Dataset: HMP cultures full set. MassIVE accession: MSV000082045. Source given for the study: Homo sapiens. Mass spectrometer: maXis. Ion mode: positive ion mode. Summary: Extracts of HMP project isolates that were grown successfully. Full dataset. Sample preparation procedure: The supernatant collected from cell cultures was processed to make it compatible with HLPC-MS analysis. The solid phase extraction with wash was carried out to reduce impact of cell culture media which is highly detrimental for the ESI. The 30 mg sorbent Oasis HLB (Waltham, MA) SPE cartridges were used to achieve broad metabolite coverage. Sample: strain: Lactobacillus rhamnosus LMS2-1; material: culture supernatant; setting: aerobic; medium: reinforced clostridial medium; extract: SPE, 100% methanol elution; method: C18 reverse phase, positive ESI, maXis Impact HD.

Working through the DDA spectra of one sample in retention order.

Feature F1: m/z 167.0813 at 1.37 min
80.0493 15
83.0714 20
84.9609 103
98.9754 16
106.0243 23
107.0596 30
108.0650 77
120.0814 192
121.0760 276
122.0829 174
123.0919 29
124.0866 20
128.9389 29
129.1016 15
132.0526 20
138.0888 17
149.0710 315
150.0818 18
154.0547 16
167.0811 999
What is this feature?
C8H11N2O2+; most likely C8H10N2O2 as [M+H]+. No structure assigned.
Peak assignments: m/z 80.0493 C5H6N+ (C3H5NO2 lost); m/z 107.0596 C6H7N2+ (C2H4O2 lost); m/z 121.0760 C7H9N2+ (CH2O2 lost); m/z 122.0829 C7H10N2+•; m/z 123.0919 C7H11N2+ (CO2 lost); m/z 149.0710 C8H9N2O+ (H2O lost); m/z 167.0811 C8H11N2O2+ precursor

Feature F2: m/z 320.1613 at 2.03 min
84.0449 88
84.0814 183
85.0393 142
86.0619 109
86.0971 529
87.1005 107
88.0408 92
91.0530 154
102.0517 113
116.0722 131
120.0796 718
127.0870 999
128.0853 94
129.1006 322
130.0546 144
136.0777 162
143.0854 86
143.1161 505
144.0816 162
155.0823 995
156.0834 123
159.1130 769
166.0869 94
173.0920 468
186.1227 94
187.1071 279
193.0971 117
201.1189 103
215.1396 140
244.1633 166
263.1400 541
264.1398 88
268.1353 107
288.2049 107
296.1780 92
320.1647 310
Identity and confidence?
C16H22N3O4+; most likely C16H21N3O4 as [M+H]+. No structure assigned.
Peak assignments: m/z 84.0449 C4H6NO+; m/z 84.0814 C5H10N+; m/z 85.0393 C3H5N2O+; m/z 86.0971 C5H12N+; m/z 91.0530 C7H7+; m/z 127.0870 C6H11N2O+ (C10H11NO3 lost); m/z 129.1006 C6H13N2O+ (C10H9NO3 lost); m/z 143.0854 C11H11+ (C5H11N3O4 lost); m/z 159.1130 C7H15N2O2+ (C9H7NO2 lost); m/z 166.0869 C9H12NO2+ (C7H10N2O2 lost); m/z 173.0920 C7H13N2O3+ (C9H9NO lost); m/z 186.1227 C8H16N3O2+ (C8H6O2 lost); m/z 187.1071 C8H15N2O3+ (C8H7NO lost); m/z 193.0971 C10H13N2O2+ (C6H9NO2 lost); m/z 215.1396 C10H19N2O3+ (C6H3NO lost); m/z 263.1400 C14H19N2O3+ (C2H3NO lost)
Ranked candidates for C16H21N3O4 [M+H]+: Gly-Phe-Pro, NCC(=O)NC(Cc1ccccc1)C(=O)N1CCCC1C(=O)O (0.09); Gly-Pro-Phe, NCC(=O)N1CCCC1C(=O)NC(Cc1ccccc1)C(=O)O (0.09); none of these (0.82)

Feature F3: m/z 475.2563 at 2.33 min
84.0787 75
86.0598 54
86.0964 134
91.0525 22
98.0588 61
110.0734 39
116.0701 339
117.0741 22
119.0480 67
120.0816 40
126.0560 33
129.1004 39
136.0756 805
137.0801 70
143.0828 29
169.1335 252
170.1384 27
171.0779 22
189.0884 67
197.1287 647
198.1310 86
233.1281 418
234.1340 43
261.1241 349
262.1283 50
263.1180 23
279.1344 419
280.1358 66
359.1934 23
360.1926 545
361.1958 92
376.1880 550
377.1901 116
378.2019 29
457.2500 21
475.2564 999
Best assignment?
C24H35N4O6+; most likely C24H34N4O6 as [M+H]+. No structure assigned. Class: Polypeptides.
Peak assignments: m/z 86.0598 C4H8NO+; m/z 86.0964 C5H12N+; m/z 98.0588 C5H8NO+; m/z 116.0701 C5H10NO2+; m/z 119.0480 C8H7O+; m/z 136.0756 C8H10NO+; m/z 169.1335 C9H17N2O+; m/z 197.1287 C10H17N2O2+; m/z 233.1281 C13H17N2O2+; m/z 261.1241 C14H17N2O3+; m/z 279.1344 C14H19N2O4+ (C10H16N2O2 lost)
Ranked candidates for C24H34N4O6 [M+H]+: CC(C)C(N)C(=O)N1CCCC1C(=O)NC(Cc1ccc(O)cc1)C(=O)N1CCCC1C(=O)O (in silico) (0.23); none of these (0.77)

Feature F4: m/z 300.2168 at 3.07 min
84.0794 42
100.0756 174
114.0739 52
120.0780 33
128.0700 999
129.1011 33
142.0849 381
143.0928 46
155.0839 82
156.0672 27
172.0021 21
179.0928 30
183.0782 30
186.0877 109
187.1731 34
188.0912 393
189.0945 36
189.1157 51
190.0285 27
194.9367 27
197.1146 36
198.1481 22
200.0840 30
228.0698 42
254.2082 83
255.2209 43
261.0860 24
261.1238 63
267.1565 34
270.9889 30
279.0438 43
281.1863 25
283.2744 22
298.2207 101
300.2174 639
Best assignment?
C16H30NO4+; most likely C16H29NO4 as [M+H]+. No structure assigned. Class: Carboxylic acids and derivatives.
Peak assignments: m/z 84.0794 C5H10N+; m/z 100.0756 C5H10NO+; m/z 128.0700 C6H10NO2+ (C10H20O2 lost); m/z 142.0849 C7H12NO2+ (C9H18O2 lost); m/z 155.0839 C12H11+ (C4H19NO4 lost); m/z 188.0912 C8H14NO4+ (C8H16 lost); m/z 300.2174 C16H30NO4+ precursor
Ranked candidates for C16H29NO4 [M+H]+: 4-(2-ethylhexoxy)-4-oxo-2-pyrrolidin-1-ylbutanoic acid, CCCCC(CC)COC(=O)CC(C(=O)O)N1CCCC1 (0.22); CCCCC(CC)COC(=O)CCN1CCCC1C(=O)O (in silico) (0.08); none of these (0.70)

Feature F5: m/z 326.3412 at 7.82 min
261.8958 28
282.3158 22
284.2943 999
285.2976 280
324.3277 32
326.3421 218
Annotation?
C21H44NO+; most likely C21H43NO as [M+H]+. No structure assigned. Class: Fatty Acyls.
Peak assignments: m/z 284.2943 C18H38NO+ (C3H6 lost); m/z 326.3421 C21H44NO+ precursor
Ranked candidates for C21H43NO [M+H]+: N-propan-2-yloctadecanamide, CCCCCCCCCCCCCCCCCC(=O)NC(C)C (0.33); 16-methyl-N-propan-2-ylheptadecanamide, CC(C)CCCCCCCCCCCCCCC(=O)NC(C)C (0.03); none of these (0.64)

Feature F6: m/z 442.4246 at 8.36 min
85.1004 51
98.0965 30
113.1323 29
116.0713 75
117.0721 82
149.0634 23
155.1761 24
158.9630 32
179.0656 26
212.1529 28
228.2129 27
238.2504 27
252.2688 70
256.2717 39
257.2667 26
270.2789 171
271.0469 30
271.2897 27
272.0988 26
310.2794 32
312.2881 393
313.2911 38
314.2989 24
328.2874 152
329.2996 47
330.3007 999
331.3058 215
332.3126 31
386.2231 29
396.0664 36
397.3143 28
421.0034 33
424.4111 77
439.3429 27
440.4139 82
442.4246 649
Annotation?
Ion formula C27H56NO3+; adduct and structure open.
Peak assignments: m/z 85.1004 C6H13+; m/z 116.0713 C5H10NO2+; m/z 252.2688 C17H34N+ (C10H22O3 lost); m/z 270.2789 C17H36NO+ (C10H20O2 lost); m/z 312.2881 C19H38NO2+ (C8H18O lost); m/z 330.3007 C19H40NO3+ (C8H16 lost); m/z 424.4111 C27H54NO2+ (H2O lost); m/z 442.4246 C27H56NO3+ precursor

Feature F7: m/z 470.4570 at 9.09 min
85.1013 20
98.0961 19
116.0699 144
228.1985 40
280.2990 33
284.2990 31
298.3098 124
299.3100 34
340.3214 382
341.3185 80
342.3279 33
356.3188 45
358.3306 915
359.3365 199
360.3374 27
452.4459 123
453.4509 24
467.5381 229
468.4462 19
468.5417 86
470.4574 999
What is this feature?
Ion formula probably C29H60NO3+.
Peak assignments: m/z 116.0699 C5H10NO2+; m/z 298.3098 C19H40NO+ (C10H20O2 lost); m/z 340.3214 C21H42NO2+ (C8H18O lost); m/z 358.3306 C21H44NO3+ (C8H16 lost); m/z 452.4459 C29H58NO2+ (H2O lost); m/z 470.4574 C29H60NO3+ precursor
